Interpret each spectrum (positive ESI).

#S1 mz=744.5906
[53.0295,80]|[143.0310,103]|[325.2709,208]|[339.2877,1000] (C21H39O3+)|[353.3029,184] (C22H41O3+)|
[367.3181,124] (C23H43O3+)|[396.1393,106]|[406.3049,253] (C21H45NO4P+)
Interpretation: Best ion formula, uncertain: C42H83NO7P+.

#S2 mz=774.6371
[95.0850,47] (C7H11+)|[184.0728,697] (C5H15NO4P+)|[382.8647,131]|[633.4772,51]|[633.5793,1000] (C41H77O4+)
Interpretation: ether phosphatidylcholine; PC O-36:1; C44H88NO7P; [M+H]+.

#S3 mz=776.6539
[184.0727,1000] (C5H15NO4P+)|[635.5812,119]|[776.6523,80] (C44H91NO7P+ (precursor))
Interpretation: Lipid: PC O-36:0 (C44H90NO7P, [M+H]+).

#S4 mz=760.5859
[54.9305,55]|[56.0576,70]|[137.9978,78]|[184.0728,1000] (C5H15NO4P+)|[387.1078,87]|
[551.0598,79]|[760.5800,87] (C42H83NO8P+ (precursor))
Interpretation: Fragments are those of a phosphatidylcholine. Mass fits PC 34:1, C42H82NO8P, as [M+H]+.

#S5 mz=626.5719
[51.0172,111]|[57.0347,110]|[69.0696,119] (C5H9+)|[96.0074,138] (C4H2NO2+)|[103.8708,145]|
[282.3362,144]|[327.2883,1000] (C20H39O3+)|[339.2865,775] (C21H39O3+)|[591.5346,774] (C38H71O4+ loss of H2O + NH3)|[620.7831,173]
Interpretation: Lipid: DG 17:0_18:1 (C38H72O5, [M+NH4]+).

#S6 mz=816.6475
[184.0727,1000] (C5H15NO4P+)|[185.0760,98]
Interpretation: C46H91NO8P+; most likely C46H90NO8P as [M+H]+. No structure assigned. Class: Glycerophospholipids.

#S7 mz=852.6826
[113.0395,64]|[157.9077,66]|[184.0726,1000] (C5H15NO4P+)|[483.0670,80]|[591.1965,76]
Interpretation: Level 3: PC O-42:4 | C50H94NO7P | [M+H]+. Sum composition; the individual chains are not resolved.

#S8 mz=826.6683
[184.0726,1000] (C5H15NO4P+)|[685.6018,73]|[826.6606,65] (C48H93NO7P+ (precursor))
Interpretation: ether phosphatidylcholine; PC O-40:3; C48H92NO7P; [M+H]+.

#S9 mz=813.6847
[56.9773,46]|[87.1173,54] (C6H15+)|[129.8826,54]|[184.0725,1000] (C5H15NO4P+)|[203.9492,54]|
[642.9750,68]
Interpretation: Level 3: SM 42:2;O2 | C47H93N2O6P | [M+H]+.

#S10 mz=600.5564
[57.0699,93] (C4H9+)|[71.0854,74] (C5H11+)|[85.1008,52] (C6H13+)|[95.0856,66] (C7H11+)|[103.1028,51]|
[299.2557,79] (C18H35O3+)|[313.2725,1000] (C19H37O3+)|[327.2879,944] (C20H39O3+)|[341.3050,85] (C21H41O3+)|[404.8477,94]|
[565.5161,894] (C36H69O4+ loss of H2O + NH3)
Interpretation: DG 16:0_17:0, C36H70O5, [M+NH4]+; diacylglycerol by its class-specific fragments.

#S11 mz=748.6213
[73.8920,43]|[184.0726,1000] (C5H15NO4P+)|[289.0960,48]
Interpretation: Level 3: PC O-34:0 | C42H86NO7P | [M+H]+.

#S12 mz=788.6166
[184.0727,1000] (C5H15NO4P+)|[239.8550,57]|[491.9604,53]|[788.6151,68] (C44H87NO8P+ (precursor))
Interpretation: C44H87NO8P+; most likely C44H86NO8P as [M+H]+. No structure assigned. Class: Glycerophospholipids.

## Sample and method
Organism: Homo sapiens
Mass spectrometer: Thermo Q Exactive Orbitrap
Study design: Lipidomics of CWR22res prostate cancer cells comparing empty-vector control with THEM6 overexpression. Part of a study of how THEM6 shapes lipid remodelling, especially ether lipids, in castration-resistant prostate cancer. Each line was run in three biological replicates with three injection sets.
Run details: extract: butanol-methanol 1:1; genotype: empty vector control; strain: CWR22res; material: prostate cancer cells; condition: CWR22res_EV
Data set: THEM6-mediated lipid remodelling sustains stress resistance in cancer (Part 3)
